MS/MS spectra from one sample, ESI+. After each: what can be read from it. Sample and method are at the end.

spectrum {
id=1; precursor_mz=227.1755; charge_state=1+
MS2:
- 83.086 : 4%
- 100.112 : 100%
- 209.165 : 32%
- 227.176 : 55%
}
Fragment formulas: 209.165 C12H21N2O+, 100.112 C6H14N+, 83.086 C6H11+. Composition C12H23N2O2+; not identified further. Estimated probability 1.00. Retention 13 s.

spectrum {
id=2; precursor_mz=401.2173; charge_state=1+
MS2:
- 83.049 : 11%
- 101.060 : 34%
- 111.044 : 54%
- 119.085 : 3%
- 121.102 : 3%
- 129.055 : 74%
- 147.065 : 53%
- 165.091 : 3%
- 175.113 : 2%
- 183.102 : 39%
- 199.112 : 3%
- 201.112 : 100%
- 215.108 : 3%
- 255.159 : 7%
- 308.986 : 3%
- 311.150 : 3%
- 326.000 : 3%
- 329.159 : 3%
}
Composition C20H33O8+; not identified further. Likely class: Carboxylic acids and derivatives. Estimated probability 1.00. Retention 15 s.

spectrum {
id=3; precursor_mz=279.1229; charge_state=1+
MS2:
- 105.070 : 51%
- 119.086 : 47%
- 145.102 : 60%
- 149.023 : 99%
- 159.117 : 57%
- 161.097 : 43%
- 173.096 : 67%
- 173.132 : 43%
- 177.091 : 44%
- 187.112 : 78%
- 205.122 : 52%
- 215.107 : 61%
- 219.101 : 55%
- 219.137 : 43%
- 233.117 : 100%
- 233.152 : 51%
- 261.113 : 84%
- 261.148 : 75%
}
Unknown. Retention 23 s.

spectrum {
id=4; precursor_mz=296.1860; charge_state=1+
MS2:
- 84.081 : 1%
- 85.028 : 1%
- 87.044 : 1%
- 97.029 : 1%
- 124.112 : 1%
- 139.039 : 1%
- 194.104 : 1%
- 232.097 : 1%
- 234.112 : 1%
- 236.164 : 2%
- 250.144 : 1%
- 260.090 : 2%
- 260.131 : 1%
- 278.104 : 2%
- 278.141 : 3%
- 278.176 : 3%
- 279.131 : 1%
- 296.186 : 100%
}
Main product ions: 278.176 C16H24NO3+, 236.164 C14H22NO2+, 85.028 C4H5O2+. Composition C16H26NO4+; not identified further. Estimated probability 0.95. Retention 41 s.

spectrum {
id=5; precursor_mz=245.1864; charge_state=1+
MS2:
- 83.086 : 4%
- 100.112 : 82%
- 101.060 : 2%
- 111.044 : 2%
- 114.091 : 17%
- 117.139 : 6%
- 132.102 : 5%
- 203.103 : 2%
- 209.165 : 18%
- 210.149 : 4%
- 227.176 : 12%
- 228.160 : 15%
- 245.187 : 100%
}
Composition C12H25N2O3+; not identified further. Estimated probability 1.00. Retention 41 s.

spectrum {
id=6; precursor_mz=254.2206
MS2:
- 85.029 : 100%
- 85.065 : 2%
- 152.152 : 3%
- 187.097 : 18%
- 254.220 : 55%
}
No confident match or formula. Retention 42 s.

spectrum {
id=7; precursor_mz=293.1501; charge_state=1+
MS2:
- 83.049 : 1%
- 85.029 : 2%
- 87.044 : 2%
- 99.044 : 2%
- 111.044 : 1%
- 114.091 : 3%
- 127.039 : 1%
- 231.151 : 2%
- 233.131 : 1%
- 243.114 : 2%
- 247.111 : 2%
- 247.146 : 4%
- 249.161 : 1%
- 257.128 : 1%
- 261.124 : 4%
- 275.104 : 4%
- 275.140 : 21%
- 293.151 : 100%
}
Composition C15H21N2O4+; not identified further. Estimated probability 1.00. Retention 44 s.

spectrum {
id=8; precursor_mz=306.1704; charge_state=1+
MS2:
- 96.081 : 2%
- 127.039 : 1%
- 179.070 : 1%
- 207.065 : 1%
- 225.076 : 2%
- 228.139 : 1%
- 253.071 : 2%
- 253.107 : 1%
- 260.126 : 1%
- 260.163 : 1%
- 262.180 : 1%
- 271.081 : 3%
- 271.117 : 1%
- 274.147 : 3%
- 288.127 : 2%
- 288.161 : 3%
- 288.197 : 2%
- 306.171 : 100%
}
Composition C17H24NO4+; not identified further. Estimated probability 0.91. Retention 45 s.

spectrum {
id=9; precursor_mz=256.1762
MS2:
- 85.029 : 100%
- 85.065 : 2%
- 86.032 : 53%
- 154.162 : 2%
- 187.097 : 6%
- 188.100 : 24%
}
No confident match or formula. Retention 45 s.

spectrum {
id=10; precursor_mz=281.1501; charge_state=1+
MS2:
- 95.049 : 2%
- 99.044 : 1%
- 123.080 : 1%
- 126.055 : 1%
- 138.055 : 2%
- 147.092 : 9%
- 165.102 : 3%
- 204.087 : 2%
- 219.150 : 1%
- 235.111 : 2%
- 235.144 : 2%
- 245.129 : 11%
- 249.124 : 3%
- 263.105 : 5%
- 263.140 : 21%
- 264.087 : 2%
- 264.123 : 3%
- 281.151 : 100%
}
Assigned ions: 264.123 C14H18NO4+, 263.140 C14H19N2O3+, 249.124 C13H17N2O3+, 245.129 C14H17N2O2+, 165.102 C9H13N2O+, 147.092 C9H11N2+. Composition C14H21N2O4+; not identified further. Estimated probability 0.99. Retention 46 s.

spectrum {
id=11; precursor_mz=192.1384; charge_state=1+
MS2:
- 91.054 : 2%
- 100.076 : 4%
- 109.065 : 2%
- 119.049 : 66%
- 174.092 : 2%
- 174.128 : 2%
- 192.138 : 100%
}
Fragments: 119.049 C8H7O+, 100.076 C5H10NO+. Composition C12H18NO+; not identified further. Likely class: Benzene and substituted derivatives. Estimated probability 1.00. Retention 46 s.

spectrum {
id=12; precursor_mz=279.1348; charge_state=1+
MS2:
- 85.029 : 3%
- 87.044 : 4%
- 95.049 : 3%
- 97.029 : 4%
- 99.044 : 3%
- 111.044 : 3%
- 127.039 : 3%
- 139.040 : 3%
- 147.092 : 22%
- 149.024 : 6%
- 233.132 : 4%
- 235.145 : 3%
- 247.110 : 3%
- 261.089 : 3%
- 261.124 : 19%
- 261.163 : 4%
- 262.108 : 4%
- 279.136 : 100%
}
Ion C14H19N2O4+, likely [M+H]+ of C14H18N2O4; structure open. Estimated probability 0.72. Retention 46 s.

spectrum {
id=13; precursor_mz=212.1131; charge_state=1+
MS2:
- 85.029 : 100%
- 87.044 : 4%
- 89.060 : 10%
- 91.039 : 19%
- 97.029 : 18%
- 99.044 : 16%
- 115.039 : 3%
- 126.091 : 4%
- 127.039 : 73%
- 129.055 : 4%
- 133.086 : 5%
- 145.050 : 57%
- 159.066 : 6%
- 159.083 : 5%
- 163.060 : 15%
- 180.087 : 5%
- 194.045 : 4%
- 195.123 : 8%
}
Ion C7H18NO6+, likely [M+NH4]+ of C7H14O6; structure open. Likely class: Organooxygen compounds. Estimated probability 0.97. Retention 50 s.
Possible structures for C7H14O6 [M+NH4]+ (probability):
  Methyl beta-galactoside, COC1OC(CO)C(O)C(O)C1O 0.50
  1-(5-hydroxy-4-methoxy-1,3-dioxan-2-yl)ethane-1,2-diol, COC1OC(C(O)CO)OCC1O 0.11
  not listed 0.39

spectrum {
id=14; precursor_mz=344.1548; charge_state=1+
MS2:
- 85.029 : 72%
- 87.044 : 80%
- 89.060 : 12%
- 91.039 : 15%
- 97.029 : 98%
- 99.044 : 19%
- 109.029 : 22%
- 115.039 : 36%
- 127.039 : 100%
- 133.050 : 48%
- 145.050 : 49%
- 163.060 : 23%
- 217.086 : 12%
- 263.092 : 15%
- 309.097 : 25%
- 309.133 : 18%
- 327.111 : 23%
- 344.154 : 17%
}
Assigned ions: 127.039 C6H7O3+, 97.029 C5H5O2+, 87.044 C4H7O2+. Ion C12H26NO10+, likely [M+NH4]+ of C12H22O10; structure open. Likely class: Organooxygen compounds. Estimated probability 0.96. Retention 50 s.

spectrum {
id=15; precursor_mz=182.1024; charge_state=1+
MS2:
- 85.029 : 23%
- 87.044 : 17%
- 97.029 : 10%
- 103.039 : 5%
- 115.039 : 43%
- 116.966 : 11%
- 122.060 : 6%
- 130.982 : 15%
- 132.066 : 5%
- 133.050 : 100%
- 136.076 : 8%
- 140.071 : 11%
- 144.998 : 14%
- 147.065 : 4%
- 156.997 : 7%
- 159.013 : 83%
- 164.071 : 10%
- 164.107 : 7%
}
Assigned ions: 133.050 C5H9O4+, 115.039 C5H7O3+, 85.029 C4H5O2+. Ion C6H16NO5+, likely [M+NH4]+ of C6H12O5; structure open. Estimated probability 0.98. Retention 52 s.

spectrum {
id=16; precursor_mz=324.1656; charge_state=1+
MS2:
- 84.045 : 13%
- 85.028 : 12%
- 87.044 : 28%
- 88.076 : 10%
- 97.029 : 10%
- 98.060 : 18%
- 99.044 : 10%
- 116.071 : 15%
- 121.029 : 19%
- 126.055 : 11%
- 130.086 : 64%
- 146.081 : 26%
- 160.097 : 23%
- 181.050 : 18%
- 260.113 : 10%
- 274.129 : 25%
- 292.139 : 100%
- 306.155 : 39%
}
Composition C13H26NO8+; not identified further. Estimated probability 1.00. Retention 54 s.

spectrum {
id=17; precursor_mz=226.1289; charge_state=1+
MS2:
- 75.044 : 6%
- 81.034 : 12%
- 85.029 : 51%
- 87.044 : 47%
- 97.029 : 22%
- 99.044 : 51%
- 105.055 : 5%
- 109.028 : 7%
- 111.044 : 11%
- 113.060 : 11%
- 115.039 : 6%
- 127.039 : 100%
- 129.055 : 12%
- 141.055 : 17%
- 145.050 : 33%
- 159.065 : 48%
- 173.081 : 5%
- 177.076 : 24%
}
Main product ions: 159.065 C7H11O4+, 145.050 C6H9O4+, 127.039 C6H7O3+, 99.044 C5H7O2+, 87.044 C4H7O2+, 85.029 C4H5O2+. Ion C8H20NO6+, likely [M+NH4]+ of C8H16O6; structure open. Estimated probability 0.99. Retention 54 s.

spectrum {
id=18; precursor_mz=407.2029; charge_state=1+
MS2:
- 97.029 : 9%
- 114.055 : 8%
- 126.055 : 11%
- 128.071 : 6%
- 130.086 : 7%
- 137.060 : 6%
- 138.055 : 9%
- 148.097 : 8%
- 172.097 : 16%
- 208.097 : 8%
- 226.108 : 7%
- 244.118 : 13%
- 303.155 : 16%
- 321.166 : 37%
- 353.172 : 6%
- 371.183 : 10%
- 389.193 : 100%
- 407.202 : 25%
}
Fragment formulas: 389.193 C17H29N2O8+, 321.166 C13H25N2O7+. Level 4: C17H30N2O9 | [M+H]+. Retention 54 s.

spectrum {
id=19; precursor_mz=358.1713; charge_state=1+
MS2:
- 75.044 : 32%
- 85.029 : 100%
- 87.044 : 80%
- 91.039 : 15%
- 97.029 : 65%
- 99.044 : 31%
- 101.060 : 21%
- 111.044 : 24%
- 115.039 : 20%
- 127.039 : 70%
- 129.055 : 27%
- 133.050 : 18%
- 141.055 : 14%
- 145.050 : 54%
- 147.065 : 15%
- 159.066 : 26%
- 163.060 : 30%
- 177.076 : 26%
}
Main product ions: 87.044 C4H7O2+, 85.029 C4H5O2+. Ion C13H28NO10+, likely [M+NH4]+ of C13H24O10; structure open. Likely class: Organooxygen compounds. Estimated probability 0.99. Retention 55 s.

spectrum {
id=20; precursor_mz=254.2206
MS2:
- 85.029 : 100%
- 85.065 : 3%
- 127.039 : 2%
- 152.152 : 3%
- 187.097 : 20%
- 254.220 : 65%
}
No annotation. Retention 55 s.

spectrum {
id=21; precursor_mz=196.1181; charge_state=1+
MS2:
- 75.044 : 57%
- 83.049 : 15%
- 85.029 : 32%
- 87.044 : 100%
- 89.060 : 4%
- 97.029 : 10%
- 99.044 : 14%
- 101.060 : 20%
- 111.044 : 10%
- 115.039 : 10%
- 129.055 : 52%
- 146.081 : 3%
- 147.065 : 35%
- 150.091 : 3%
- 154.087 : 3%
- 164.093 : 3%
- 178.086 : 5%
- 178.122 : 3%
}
Assigned ions: 129.055 C6H9O3+, 87.044 C4H7O2+, 75.044 C3H7O2+. Ion C7H18NO5+, likely [M+NH4]+ of C7H14O5; structure open. Estimated probability 0.97. Retention 56 s.
Possible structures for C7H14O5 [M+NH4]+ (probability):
  2-(dimethoxymethyl)oxolane-3,4-diol, COC(OC)C1OCC(O)C1O 0.04
  5-(hydroxymethyl)-2,4-dimethoxyoxolan-3-ol, COC1OC(CO)C(OC)C1O 0.03
  2-(hydroxymethyl)-4,5-dimethoxyoxolan-3-ol, COC1OC(CO)C(O)C1OC 0.03
  not listed 0.90

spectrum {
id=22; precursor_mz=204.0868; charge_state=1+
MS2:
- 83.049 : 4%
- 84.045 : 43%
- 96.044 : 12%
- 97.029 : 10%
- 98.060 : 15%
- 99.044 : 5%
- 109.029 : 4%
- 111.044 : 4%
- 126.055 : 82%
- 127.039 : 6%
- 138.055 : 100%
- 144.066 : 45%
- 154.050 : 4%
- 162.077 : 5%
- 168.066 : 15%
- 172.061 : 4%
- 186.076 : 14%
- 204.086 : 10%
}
Composition C8H14NO5+; not identified further. May be an in-source fragment. Estimated probability 1.00. Retention 56 s.

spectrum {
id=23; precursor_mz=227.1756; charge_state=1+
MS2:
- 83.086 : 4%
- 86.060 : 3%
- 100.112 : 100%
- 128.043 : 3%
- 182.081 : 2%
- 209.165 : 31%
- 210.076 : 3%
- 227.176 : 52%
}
Composition C12H23N2O2+; not identified further. Estimated probability 1.00. Retention 57 s.

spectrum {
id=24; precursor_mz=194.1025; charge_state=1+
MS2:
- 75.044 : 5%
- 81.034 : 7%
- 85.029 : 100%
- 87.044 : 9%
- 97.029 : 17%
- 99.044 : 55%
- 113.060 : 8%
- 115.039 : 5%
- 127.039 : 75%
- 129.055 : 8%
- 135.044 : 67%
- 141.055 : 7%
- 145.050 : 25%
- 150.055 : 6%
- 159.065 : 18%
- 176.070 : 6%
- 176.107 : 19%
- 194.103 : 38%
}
Ion C7H16NO5+, likely [M+NH4]+ of C7H12O5; structure open. Estimated probability 0.98. Retention 60 s.

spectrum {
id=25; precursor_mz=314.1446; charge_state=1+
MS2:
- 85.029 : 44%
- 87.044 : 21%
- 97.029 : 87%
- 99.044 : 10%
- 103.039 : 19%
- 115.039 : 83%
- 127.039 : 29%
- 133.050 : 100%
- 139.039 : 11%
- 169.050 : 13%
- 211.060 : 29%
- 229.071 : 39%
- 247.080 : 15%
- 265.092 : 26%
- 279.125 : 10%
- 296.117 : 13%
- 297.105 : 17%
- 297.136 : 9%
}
Ion C11H24NO9+, likely [M+NH4]+ of C11H20O9; structure open. Estimated probability 0.96. Retention 61 s.

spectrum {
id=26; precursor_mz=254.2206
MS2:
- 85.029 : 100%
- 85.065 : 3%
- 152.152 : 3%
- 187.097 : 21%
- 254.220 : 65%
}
Unknown. Retention 61 s.

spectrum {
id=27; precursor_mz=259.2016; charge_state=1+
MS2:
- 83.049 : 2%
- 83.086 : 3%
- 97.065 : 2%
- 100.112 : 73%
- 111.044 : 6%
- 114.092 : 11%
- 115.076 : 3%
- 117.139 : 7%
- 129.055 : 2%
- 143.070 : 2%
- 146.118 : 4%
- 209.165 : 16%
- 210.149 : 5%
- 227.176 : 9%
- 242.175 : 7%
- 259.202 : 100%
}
Fragment formulas: 227.176 C12H23N2O2+, 209.165 C12H21N2O+, 114.092 C6H12NO+, 100.112 C6H14N+. Ion C13H27N2O3+, likely [M+H]+ of C13H26N2O3; structure open. Likely class: Fatty Acyls. Estimated probability 0.97. Retention 61 s.
Possible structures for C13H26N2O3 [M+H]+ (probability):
  methyl 6-(6-aminohexylamino)-6-oxohexanoate, COC(=O)CCCCC(=O)NCCCCCCN 0.45
  7-(6-aminohexylamino)-7-oxoheptanoic acid, NCCCCCCNC(=O)CCCCCC(=O)O 0.18
  not listed 0.37

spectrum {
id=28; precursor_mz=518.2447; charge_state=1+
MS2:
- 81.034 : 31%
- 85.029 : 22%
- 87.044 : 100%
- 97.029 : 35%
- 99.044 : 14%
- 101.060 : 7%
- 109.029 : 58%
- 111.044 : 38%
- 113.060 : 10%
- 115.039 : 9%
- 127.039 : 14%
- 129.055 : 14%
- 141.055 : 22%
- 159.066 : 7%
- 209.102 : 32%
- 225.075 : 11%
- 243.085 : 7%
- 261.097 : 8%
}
Ion C20H40NO14+, likely [M+NH4]+ of C20H36O14; structure open. Likely class: Organooxygen compounds. Estimated probability 0.98. Retention 62 s.

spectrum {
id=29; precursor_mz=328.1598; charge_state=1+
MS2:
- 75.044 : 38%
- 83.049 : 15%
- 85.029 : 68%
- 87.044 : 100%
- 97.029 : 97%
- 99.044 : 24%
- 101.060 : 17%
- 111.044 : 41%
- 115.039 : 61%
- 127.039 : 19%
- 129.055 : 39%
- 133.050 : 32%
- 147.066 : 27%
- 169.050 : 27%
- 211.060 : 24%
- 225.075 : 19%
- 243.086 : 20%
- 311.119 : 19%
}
Ion C12H26NO9+, likely [M+NH4]+ of C12H22O9; structure open. Likely class: Organooxygen compounds. Estimated probability 0.98. Retention 62 s.

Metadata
Source given for the study: environmental samples
Acquired on: Q Exactive
Study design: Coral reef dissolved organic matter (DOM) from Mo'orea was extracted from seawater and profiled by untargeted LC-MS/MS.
Setting: coral reef, Mo'orea
Method: Q Exactive LC-MS/MS, PPL extract
Material: seawater DOM (PPL extract)
Dataset: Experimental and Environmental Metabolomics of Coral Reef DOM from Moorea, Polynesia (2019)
